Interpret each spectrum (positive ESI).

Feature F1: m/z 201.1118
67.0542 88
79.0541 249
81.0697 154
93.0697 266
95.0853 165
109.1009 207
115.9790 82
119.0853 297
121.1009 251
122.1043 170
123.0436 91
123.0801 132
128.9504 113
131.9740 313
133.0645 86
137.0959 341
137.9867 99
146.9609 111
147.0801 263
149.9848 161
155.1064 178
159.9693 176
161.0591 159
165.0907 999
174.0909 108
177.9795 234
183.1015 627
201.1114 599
Tentative composition C10H17O4+. (p = 0.81). Elutes at 2.7 min.
Fragment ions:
67.0542 C5H7+
79.0541 C6H7+
81.0697 C6H9+
93.0697 C7H9+
95.0853 C7H11+
109.1009 C8H13+ (C2H4O4 lost)
119.0853 C9H11+ (CH6O4 lost)
123.0436 C7H7O2+ (C3H10O2 lost)
123.0801 C8H11O+ (C2H6O3 lost)
133.0645 C9H9O+ (CH8O3 lost)
137.0959 C9H13O+ (CH2O2 + H2O lost)
147.0801 C10H11O+ (3 H2O lost)
155.1064 C9H15O2+ (CH2O2 lost)
165.0907 C10H13O2+ (2 H2O lost)
183.1015 C10H15O3+ (H2O lost)
201.1114 C10H17O4+ (precursor)

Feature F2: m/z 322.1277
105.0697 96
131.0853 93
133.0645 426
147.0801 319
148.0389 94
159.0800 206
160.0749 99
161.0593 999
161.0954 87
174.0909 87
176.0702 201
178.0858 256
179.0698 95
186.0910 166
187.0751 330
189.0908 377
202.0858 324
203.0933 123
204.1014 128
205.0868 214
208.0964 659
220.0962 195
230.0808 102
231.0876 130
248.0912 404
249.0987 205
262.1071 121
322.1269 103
Composition C16H20NO6+; not identified further. (p = 0.99). Elutes at 2.7 min.
Fragment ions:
105.0697 C8H9+
131.0853 C10H11+
133.0645 C9H9O+
147.0801 C10H11O+
148.0389 C8H6NO2+
159.0800 C11H11O+
160.0749 C10H10NO+
161.0593 C10H9O2+
161.0954 C11H13O+
174.0909 C11H12NO+
176.0702 C10H10NO2+
178.0858 C10H12NO2+
179.0698 C10H11O3+
186.0910 C12H12NO+
187.0751 C12H11O2+
189.0908 C12H13O2+
202.0858 C12H12NO2+
203.0933 C12H13NO2+•
204.1014 C12H14NO2+
208.0964 C11H14NO3+
220.0962 C12H14NO3+
230.0808 C13H12NO3+ (C3H8O3 lost)
231.0876 C13H13NO3+•
248.0912 C13H14NO4+ (C3H6O2 lost)
249.0987 C13H15NO4+•
262.1071 C14H16NO4+ (C2H4O2 lost)
322.1269 C16H20NO6+ (precursor)

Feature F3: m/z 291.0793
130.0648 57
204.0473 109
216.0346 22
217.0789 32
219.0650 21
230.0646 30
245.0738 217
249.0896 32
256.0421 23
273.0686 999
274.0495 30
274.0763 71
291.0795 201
Composition C14H15N2O3S+; not identified further. (p = 0.95). Elutes at 2.7 min.
Fragment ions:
130.0648 C9H8N+
204.0473 C11H10NOS+ (C3H5NO2 lost)
245.0738 C13H13N2OS+ (CH2O2 lost)
273.0686 C14H13N2O2S+ (H2O lost)
291.0795 C14H15N2O3S+ (precursor)

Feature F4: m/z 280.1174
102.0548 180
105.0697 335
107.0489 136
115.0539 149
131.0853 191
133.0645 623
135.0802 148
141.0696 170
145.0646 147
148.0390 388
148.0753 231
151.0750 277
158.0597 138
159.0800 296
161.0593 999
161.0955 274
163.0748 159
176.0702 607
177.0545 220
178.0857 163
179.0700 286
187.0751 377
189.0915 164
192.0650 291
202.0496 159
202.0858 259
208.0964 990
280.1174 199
Composition C14H18NO5+; not identified further. (p = 0.99). Elutes at 2.8 min.
Fragment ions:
102.0548 C4H8NO2+
105.0697 C8H9+
107.0489 C7H7O+
115.0539 C9H7+
131.0853 C10H11+
133.0645 C9H9O+
135.0802 C9H11O+
141.0696 C11H9+
145.0646 C10H9O+
148.0390 C8H6NO2+
148.0753 C9H10NO+
151.0750 C9H11O2+
158.0597 C10H8NO+
159.0800 C11H11O+
161.0593 C10H9O2+
161.0955 C11H13O+
163.0748 C10H11O2+
176.0702 C10H10NO2+
177.0545 C10H9O3+
178.0857 C10H12NO2+
179.0700 C10H11O3+
187.0751 C12H11O2+ (C2H7NO3 lost)
189.0915 C12H13O2+ (C2H5NO3 lost)
192.0650 C10H10NO3+ (C4H8O2 lost)
202.0496 C11H8NO3+ (C3H10O2 lost)
202.0858 C12H12NO2+ (C2H6O3 lost)
208.0964 C11H14NO3+ (C3H4O2 lost)
280.1174 C14H18NO5+ (precursor)

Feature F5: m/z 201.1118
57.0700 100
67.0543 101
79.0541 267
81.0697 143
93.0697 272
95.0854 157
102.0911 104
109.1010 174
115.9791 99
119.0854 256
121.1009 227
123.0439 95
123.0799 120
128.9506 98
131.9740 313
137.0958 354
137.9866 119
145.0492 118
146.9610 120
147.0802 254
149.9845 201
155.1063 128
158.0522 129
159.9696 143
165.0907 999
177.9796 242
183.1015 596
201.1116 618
Composition C10H17O4+; not identified further. (p = 1.00). Elutes at 2.8 min.
Fragment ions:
57.0700 C4H9+
67.0543 C5H7+
79.0541 C6H7+
81.0697 C6H9+
93.0697 C7H9+
95.0854 C7H11+
109.1010 C8H13+ (C2H4O4 lost)
119.0854 C9H11+ (CH6O4 lost)
123.0439 C7H7O2+ (C3H10O2 lost)
123.0799 C8H11O+ (C2H6O3 lost)
137.0958 C9H13O+ (CH2O2 + H2O lost)
145.0492 C6H9O4+ (C4H8 lost)
147.0802 C10H11O+ (3 H2O lost)
155.1063 C9H15O2+ (CH2O2 lost)
165.0907 C10H13O2+ (2 H2O lost)
183.1015 C10H15O3+ (H2O lost)
201.1116 C10H17O4+ (precursor)

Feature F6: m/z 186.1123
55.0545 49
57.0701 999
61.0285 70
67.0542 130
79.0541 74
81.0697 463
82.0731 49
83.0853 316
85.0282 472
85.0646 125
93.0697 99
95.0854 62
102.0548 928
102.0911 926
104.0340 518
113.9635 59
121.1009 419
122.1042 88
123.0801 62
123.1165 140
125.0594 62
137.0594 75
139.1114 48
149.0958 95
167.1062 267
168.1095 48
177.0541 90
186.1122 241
Composition C9H16NO3+; not identified further. (p = 0.93). Elutes at 2.9 min.
Fragment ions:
55.0545 C4H7+
57.0701 C4H9+
61.0285 C2H5O2+
67.0542 C5H7+
79.0541 C6H7+
81.0697 C6H9+
83.0853 C6H11+
85.0282 C4H5O2+
85.0646 C5H9O+
93.0697 C7H9+ (C2H7NO3 lost)
95.0854 C7H11+ (C2H5NO3 lost)
102.0548 C4H8NO2+ (C5H8O lost)
102.0911 C5H12NO+ (C4H4O2 lost)
104.0340 C3H6NO3+ (C6H10 lost)
123.0801 C8H11O+ (CH5NO2 lost)
125.0594 C7H9O2+ (C2H7NO lost)
137.0594 C8H9O2+ (CH7NO lost)
186.1122 C9H16NO3+ (precursor)

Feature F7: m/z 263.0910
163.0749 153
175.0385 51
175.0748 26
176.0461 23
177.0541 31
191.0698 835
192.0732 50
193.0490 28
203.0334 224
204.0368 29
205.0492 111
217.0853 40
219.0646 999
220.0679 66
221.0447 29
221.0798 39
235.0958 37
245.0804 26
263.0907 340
Composition C14H15O5+; not identified further. (p = 1.00). Elutes at 2.9 min.
Fragment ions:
163.0749 C10H11O2+
175.0385 C10H7O3+ (C4H8O2 lost)
191.0698 C11H11O3+ (C3H4O2 lost)
203.0334 C11H7O4+ (C3H8O lost)
205.0492 C11H9O4+ (C3H6O lost)
219.0646 C12H11O4+ (C2H4O lost)
263.0907 C14H15O5+ (precursor)

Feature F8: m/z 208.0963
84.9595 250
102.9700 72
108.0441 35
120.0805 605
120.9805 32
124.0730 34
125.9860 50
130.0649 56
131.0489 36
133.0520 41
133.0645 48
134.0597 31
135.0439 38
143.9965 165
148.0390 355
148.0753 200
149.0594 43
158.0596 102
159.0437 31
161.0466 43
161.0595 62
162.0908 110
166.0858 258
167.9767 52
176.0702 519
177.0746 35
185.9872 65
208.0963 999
Composition C11H14NO3+; not identified further. (p = 0.99). Elutes at 2.9 min.
Fragment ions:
108.0441 C6H6NO+
120.0805 C8H10N+ (C3H4O3 lost)
130.0649 C9H8N+ (C2H6O3 lost)
131.0489 C9H7O+ (C2H7NO2 lost)
133.0645 C9H9O+ (C2H5NO2 lost)
134.0597 C8H8NO+ (C3H6O2 lost)
135.0439 C8H7O2+ (C3H7NO lost)
148.0390 C8H6NO2+ (C3H8O lost)
148.0753 C9H10NO+ (C2H4O2 lost)
149.0594 C9H9O2+ (C2H5NO lost)
158.0596 C10H8NO+ (CH6O2 lost)
159.0437 C10H7O2+ (CH7NO lost)
161.0595 C10H9O2+ (CH5NO lost)
162.0908 C10H12NO+ (CH2O2 lost)
166.0858 C9H12NO2+ (C2H2O lost)
176.0702 C10H10NO2+ (CH4O lost)
208.0963 C11H14NO3+ (precursor)

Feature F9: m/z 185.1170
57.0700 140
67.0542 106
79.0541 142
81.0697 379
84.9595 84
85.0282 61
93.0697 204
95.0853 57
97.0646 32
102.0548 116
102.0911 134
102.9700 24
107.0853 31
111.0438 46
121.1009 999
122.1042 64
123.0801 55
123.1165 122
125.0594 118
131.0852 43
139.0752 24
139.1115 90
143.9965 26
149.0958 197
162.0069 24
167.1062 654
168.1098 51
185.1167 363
Ion C10H17O3+, likely [M+H]+ of C10H16O3; structure open. (p = 0.93). Elutes at 2.9 min.
Fragment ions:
57.0700 C4H9+
67.0542 C5H7+
79.0541 C6H7+
81.0697 C6H9+
85.0282 C4H5O2+
93.0697 C7H9+ (C3H8O3 lost)
95.0853 C7H11+ (C3H6O3 lost)
111.0438 C6H7O2+ (C4H10O lost)
123.0801 C8H11O+ (C2H6O2 lost)
123.1165 C9H15+ (CH2O3 lost)
125.0594 C7H9O2+ (C3H8O lost)
131.0852 C10H11+ (3 H2O lost)
139.1115 C9H15O+ (CH2O2 lost)
149.0958 C10H13O+ (2 H2O lost)
167.1062 C10H15O2+ (H2O lost)
185.1167 C10H17O3+ (precursor)

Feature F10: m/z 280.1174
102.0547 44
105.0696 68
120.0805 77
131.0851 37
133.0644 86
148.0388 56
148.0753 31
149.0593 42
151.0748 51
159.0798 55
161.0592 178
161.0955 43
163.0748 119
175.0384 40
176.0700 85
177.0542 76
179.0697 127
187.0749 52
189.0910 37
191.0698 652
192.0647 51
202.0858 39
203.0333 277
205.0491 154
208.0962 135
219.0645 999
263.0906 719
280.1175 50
Composition C14H18NO5+; not identified further. (p = 0.99). Elutes at 3.0 min.
Fragment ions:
105.0696 C8H9+
133.0644 C9H9O+
149.0593 C9H9O2+
151.0748 C9H11O2+
159.0798 C11H11O+
161.0592 C10H9O2+
161.0955 C11H13O+
163.0748 C10H11O2+
175.0384 C10H7O3+
176.0700 C10H10NO2+
177.0542 C10H9O3+
179.0697 C10H11O3+
187.0749 C12H11O2+ (C2H7NO3 lost)
191.0698 C11H11O3+ (C3H7NO2 lost)
192.0647 C10H10NO3+ (C4H8O2 lost)
203.0333 C11H7O4+ (C3H11NO lost)
205.0491 C11H9O4+ (C3H9NO lost)
208.0962 C11H14NO3+ (C3H4O2 lost)
219.0645 C12H11O4+ (C2H7NO lost)
263.0906 C14H15O5+ (NH3 lost)
280.1175 C14H18NO5+ (precursor)

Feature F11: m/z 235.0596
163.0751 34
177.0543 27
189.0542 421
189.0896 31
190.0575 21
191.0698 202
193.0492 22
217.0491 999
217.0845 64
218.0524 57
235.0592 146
Ion C12H11O5+, likely [M+H]+ of C12H10O5; structure open. (p = 0.94). Elutes at 3.0 min.
Ranked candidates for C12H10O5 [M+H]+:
Cc1cc(=O)c2c(CC(=O)O)cc(O)cc2o1, p=0.12
Anhydrobrazilic Acid, COc1ccc2c(=O)c(CC(=O)O)coc2c1, p=0.08
6-acetyl-5,7-dihydroxy-2-methylchromen-4-one, CC(=O)c1c(O)cc2oc(C)cc(=O)c2c1O, p=0.04
none of these, p=0.76
Fragment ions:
189.0542 C11H9O3+ (CH2O2 lost)
191.0698 C11H11O3+ (CO2 lost)
217.0491 C12H9O4+ (H2O lost)
235.0592 C12H11O5+ (precursor)

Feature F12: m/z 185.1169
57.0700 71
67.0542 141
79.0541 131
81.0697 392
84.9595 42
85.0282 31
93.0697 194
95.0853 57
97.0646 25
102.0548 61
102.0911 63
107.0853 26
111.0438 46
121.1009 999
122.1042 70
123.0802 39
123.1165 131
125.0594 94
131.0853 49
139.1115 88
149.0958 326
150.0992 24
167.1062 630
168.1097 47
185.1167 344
Ion C10H17O3+, likely [M+H]+ of C10H16O3; structure open. (p = 0.94). Elutes at 3.1 min.
Fragment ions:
57.0700 C4H9+
67.0542 C5H7+
79.0541 C6H7+
81.0697 C6H9+
93.0697 C7H9+ (C3H8O3 lost)
95.0853 C7H11+ (C3H6O3 lost)
111.0438 C6H7O2+ (C4H10O lost)
123.1165 C9H15+ (CH2O3 lost)
125.0594 C7H9O2+ (C3H8O lost)
131.0853 C10H11+ (3 H2O lost)
139.1115 C9H15O+ (CH2O2 lost)
149.0958 C10H13O+ (2 H2O lost)
167.1062 C10H15O2+ (H2O lost)
185.1167 C10H17O3+ (precursor)

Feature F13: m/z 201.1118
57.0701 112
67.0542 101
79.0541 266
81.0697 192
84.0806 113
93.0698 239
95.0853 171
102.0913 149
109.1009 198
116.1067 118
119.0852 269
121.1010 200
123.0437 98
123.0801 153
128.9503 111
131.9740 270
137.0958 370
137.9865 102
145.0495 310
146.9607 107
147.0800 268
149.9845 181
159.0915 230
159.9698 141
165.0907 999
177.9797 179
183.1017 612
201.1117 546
Level 4: C10H17O4+. Elutes at 3.2 min.
Fragment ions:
57.0701 C4H9+
67.0542 C5H7+
79.0541 C6H7+
81.0697 C6H9+
93.0698 C7H9+
95.0853 C7H11+
109.1009 C8H13+ (C2H4O4 lost)
119.0852 C9H11+ (CH6O4 lost)
123.0437 C7H7O2+ (C3H10O2 lost)
123.0801 C8H11O+ (C2H6O3 lost)
137.0958 C9H13O+ (CH2O2 + H2O lost)
145.0495 C6H9O4+ (C4H8 lost)
147.0800 C10H11O+ (3 H2O lost)
165.0907 C10H13O2+ (2 H2O lost)
183.1017 C10H15O3+ (H2O lost)
201.1117 C10H17O4+ (precursor)

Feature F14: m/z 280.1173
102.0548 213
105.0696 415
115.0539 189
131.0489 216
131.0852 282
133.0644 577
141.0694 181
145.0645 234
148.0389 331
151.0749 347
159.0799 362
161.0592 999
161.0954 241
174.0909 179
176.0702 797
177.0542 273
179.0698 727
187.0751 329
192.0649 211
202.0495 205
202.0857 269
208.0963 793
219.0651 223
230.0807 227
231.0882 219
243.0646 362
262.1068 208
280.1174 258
Composition C14H18NO5+; not identified further. (p = 0.99). Elutes at 3.2 min.
Ranked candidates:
C=C1C(O)C2(C(=O)N1OC)C(=CCC)C=CC(=O)C2O as [M+H]+, p=0.32
CCC=C1C=CC(=O)C(O)C12C(=O)N(OC)C1(C)OC21 as [M+H]+, p=0.08
CC=CC1C=CC(=O)C(O)C12C(=O)N(OC)C(C)(O)C2O as [M+H-H2O]+, p=0.04
none of these, p=0.56
Fragment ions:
102.0548 C4H8NO2+
105.0696 C8H9+
115.0539 C9H7+
131.0489 C9H7O+
131.0852 C10H11+
133.0644 C9H9O+
141.0694 C11H9+
145.0645 C10H9O+
148.0389 C8H6NO2+
151.0749 C9H11O2+
159.0799 C11H11O+
161.0592 C10H9O2+
161.0954 C11H13O+
174.0909 C11H12NO+
176.0702 C10H10NO2+
177.0542 C10H9O3+
179.0698 C10H11O3+
187.0751 C12H11O2+ (C2H7NO3 lost)
192.0649 C10H10NO3+ (C4H8O2 lost)
202.0495 C11H8NO3+ (C3H10O2 lost)
202.0857 C12H12NO2+ (C2H6O3 lost)
208.0963 C11H14NO3+ (C3H4O2 lost)
219.0651 C12H11O4+ (C2H7NO lost)
230.0807 C13H12NO3+ (CH6O2 lost)
231.0882 C13H13NO3+•
262.1068 C14H16NO4+ (H2O lost)
280.1174 C14H18NO5+ (precursor)

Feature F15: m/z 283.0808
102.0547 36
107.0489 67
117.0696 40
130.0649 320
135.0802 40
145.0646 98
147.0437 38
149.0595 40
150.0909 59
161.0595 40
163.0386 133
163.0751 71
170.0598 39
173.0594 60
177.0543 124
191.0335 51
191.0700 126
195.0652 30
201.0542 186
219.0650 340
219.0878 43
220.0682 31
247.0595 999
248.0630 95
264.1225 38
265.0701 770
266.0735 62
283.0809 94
Composition C13H15O7+; not identified further. (p = 1.00). Elutes at 3.3 min.
Fragment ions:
107.0489 C7H7O+
145.0646 C10H9O+
149.0595 C9H9O2+
161.0595 C10H9O2+
163.0386 C9H7O3+
163.0751 C10H11O2+
173.0594 C11H9O2+
177.0543 C10H9O3+
191.0335 C10H7O4+ (C3H8O3 lost)
191.0700 C11H11O3+ (C2H4O4 lost)
201.0542 C12H9O3+ (CH6O4 lost)
219.0650 C12H11O4+ (CH2O2 + H2O lost)
247.0595 C13H11O5+ (2 H2O lost)
265.0701 C13H13O6+ (H2O lost)
283.0809 C13H15O7+ (precursor)

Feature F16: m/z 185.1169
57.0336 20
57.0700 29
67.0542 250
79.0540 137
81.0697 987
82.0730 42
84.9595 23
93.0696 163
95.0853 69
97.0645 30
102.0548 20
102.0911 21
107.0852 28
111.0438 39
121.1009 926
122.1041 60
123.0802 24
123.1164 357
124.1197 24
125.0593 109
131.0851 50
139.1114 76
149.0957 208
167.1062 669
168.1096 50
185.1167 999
Ion C10H17O3+, likely [M+H]+ of C10H16O3; structure open. (p = 0.94). Elutes at 3.3 min.
Fragment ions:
67.0542 C5H7+
79.0540 C6H7+
81.0697 C6H9+
93.0696 C7H9+ (C3H8O3 lost)
95.0853 C7H11+ (C3H6O3 lost)
123.1164 C9H15+ (CH2O3 lost)
125.0593 C7H9O2+ (C3H8O lost)
131.0851 C10H11+ (3 H2O lost)
139.1114 C9H15O+ (CH2O2 lost)
149.0957 C10H13O+ (2 H2O lost)
167.1062 C10H15O2+ (H2O lost)
185.1167 C10H17O3+ (precursor)

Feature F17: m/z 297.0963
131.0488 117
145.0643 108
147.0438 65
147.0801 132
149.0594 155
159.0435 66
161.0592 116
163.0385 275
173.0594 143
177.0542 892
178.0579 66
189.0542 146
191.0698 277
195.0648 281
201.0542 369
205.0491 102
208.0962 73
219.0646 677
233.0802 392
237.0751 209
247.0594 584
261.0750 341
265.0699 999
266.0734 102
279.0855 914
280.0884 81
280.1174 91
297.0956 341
Composition C14H17O7+; not identified further. (p = 1.00). Elutes at 3.3 min.
Fragment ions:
131.0488 C9H7O+
145.0643 C10H9O+
147.0438 C9H7O2+
147.0801 C10H11O+
149.0594 C9H9O2+
159.0435 C10H7O2+
161.0592 C10H9O2+
163.0385 C9H7O3+
173.0594 C11H9O2+
177.0542 C10H9O3+
189.0542 C11H9O3+
191.0698 C11H11O3+
195.0648 C10H11O4+
201.0542 C12H9O3+ (C2H8O4 lost)
205.0491 C11H9O4+ (C3H8O3 lost)
219.0646 C12H11O4+ (C2H6O3 lost)
233.0802 C13H13O4+ (CH2O2 + H2O lost)
237.0751 C12H13O5+ (C2H4O2 lost)
247.0594 C13H11O5+ (CH6O2 lost)
261.0750 C14H13O5+ (2 H2O lost)
265.0699 C13H13O6+ (CH4O lost)
279.0855 C14H15O6+ (H2O lost)
297.0956 C14H17O7+ (precursor)

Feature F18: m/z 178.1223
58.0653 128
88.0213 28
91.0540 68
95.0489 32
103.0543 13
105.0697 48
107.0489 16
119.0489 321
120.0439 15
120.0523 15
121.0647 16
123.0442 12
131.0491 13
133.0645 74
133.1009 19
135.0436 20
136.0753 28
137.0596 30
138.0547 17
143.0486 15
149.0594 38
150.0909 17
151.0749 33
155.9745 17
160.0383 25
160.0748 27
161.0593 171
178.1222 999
Composition C11H16NO+; not identified further. (p = 0.96). Elutes at 3.3 min.
Ranked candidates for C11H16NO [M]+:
(2-formylphenyl)methyl-trimethylazanium, C[N+](C)(C)Cc1ccccc1C=O, p=0.25
trimethyl(phenacyl)azanium, C[N+](C)(C)CC(=O)c1ccccc1, p=0.04
(3-formylphenyl)methyl-trimethylazanium, C[N+](C)(C)Cc1cccc(C=O)c1, p=0.03
none of these, p=0.68
Fragment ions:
58.0653 C3H8N+
91.0540 C7H7+ (C4H9NO lost)
95.0489 C6H7O+ (C5H9N lost)
103.0543 C8H7+ (C3H9NO lost)
105.0697 C8H9+ (C3H7NO lost)
107.0489 C7H7O+ (C4H9N lost)
119.0489 C8H7O+ (C3H9N lost)
120.0439 C7H6NO+ (C4H10 lost)
121.0647 C8H9O+ (C3H7N lost)
133.0645 C9H9O+ (C2H7N lost)
133.1009 C10H13+ (CH3NO lost)
136.0753 C8H10NO+ (C3H6 lost)
150.0909 C9H12NO+ (C2H4 lost)
178.1222 C11H16NO+ (precursor)

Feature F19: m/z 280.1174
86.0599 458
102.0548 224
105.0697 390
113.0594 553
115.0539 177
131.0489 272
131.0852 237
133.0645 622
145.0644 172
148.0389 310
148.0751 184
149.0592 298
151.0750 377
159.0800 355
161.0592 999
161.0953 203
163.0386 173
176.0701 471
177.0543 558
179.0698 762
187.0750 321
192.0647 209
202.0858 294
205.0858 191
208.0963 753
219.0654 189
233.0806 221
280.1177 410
Composition C14H18NO5+; not identified further. (p = 0.99). Elutes at 3.4 min.
Ranked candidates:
C=C1C(O)C2(C(=O)N1OC)C(=CCC)C=CC(=O)C2O as [M+H]+, p=0.32
CCC=C1C=CC(=O)C(O)C12C(=O)N(OC)C1(C)OC21 as [M+H]+, p=0.08
CC=CC1C=CC(=O)C(O)C12C(=O)N(OC)C(C)(O)C2O as [M+H-H2O]+, p=0.04
none of these, p=0.56
Fragment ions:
86.0599 C4H8NO+
102.0548 C4H8NO2+
105.0697 C8H9+
113.0594 C6H9O2+
115.0539 C9H7+
131.0489 C9H7O+
131.0852 C10H11+
133.0645 C9H9O+
145.0644 C10H9O+
148.0389 C8H6NO2+
148.0751 C9H10NO+
149.0592 C9H9O2+
151.0750 C9H11O2+
159.0800 C11H11O+
161.0592 C10H9O2+
161.0953 C11H13O+
163.0386 C9H7O3+
176.0701 C10H10NO2+
177.0543 C10H9O3+
179.0698 C10H11O3+
187.0750 C12H11O2+ (C2H7NO3 lost)
192.0647 C10H10NO3+ (C4H8O2 lost)
202.0858 C12H12NO2+ (C2H6O3 lost)
205.0858 C12H13O3+ (C2H5NO2 lost)
208.0963 C11H14NO3+ (C3H4O2 lost)
219.0654 C12H11O4+ (C2H7NO lost)
233.0806 C13H13O4+ (CH5NO lost)
280.1177 C14H18NO5+ (precursor)

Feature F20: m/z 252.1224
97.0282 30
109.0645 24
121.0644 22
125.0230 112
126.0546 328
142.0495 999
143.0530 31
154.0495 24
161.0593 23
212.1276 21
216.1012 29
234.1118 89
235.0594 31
Ion C13H18NO4+, likely [M+H]+ of C13H17NO4; structure open. (p = 0.85). Elutes at 3.4 min.
Fragment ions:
125.0230 C6H5O3+
126.0546 C6H8NO2+
142.0495 C6H8NO3+
234.1118 C13H16NO3+ (H2O lost)

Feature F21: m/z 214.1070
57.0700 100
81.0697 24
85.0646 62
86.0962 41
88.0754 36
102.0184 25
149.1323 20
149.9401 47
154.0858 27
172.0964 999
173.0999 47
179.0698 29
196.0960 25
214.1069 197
Composition C10H16NO4+; not identified further. (p = 1.00). Elutes at 3.4 min.
Fragment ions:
57.0700 C4H9+
85.0646 C5H9O+
86.0962 C5H12N+
172.0964 C8H14NO3+ (C2H2O lost)
214.1069 C10H16NO4+ (precursor)

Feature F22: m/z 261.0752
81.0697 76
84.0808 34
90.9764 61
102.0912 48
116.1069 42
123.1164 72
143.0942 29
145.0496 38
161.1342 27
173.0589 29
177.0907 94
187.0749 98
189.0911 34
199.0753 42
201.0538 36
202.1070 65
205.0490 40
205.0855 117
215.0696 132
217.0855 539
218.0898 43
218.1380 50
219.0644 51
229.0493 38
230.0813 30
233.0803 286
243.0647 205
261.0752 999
Composition C14H13O5+; not identified further. (p = 1.00). Elutes at 3.4 min.
Fragment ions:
81.0697 C6H9+
145.0496 C6H9O4+
173.0589 C11H9O2+ (C3H4O3 lost)
177.0907 C11H13O2+ (C3O3 lost)
187.0749 C12H11O2+ (C2H2O3 lost)
189.0911 C12H13O2+ (C2O3 lost)
199.0753 C13H11O2+ (CH2O3 lost)
201.0538 C12H9O3+ (C2H4O2 lost)
205.0490 C11H9O4+ (C3H4O lost)
205.0855 C12H13O3+ (C2O2 lost)
215.0696 C13H11O3+ (CH2O2 lost)
217.0855 C13H13O3+ (CO2 lost)
219.0644 C12H11O4+ (C2H2O lost)
229.0493 C13H9O4+ (CH4O lost)
233.0803 C13H13O4+ (CO lost)
243.0647 C14H11O4+ (H2O lost)
261.0752 C14H13O5+ (precursor)

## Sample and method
Species: Alternaria
Acquired on: Q Exactive
Method: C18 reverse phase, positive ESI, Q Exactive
Time: 3 weeks
Extract: ethyl acetate
Material: fungal culture extract
Data set: Chemical and Genetic Fungal Diversity
Tags: LCMS, ALTERNARIA
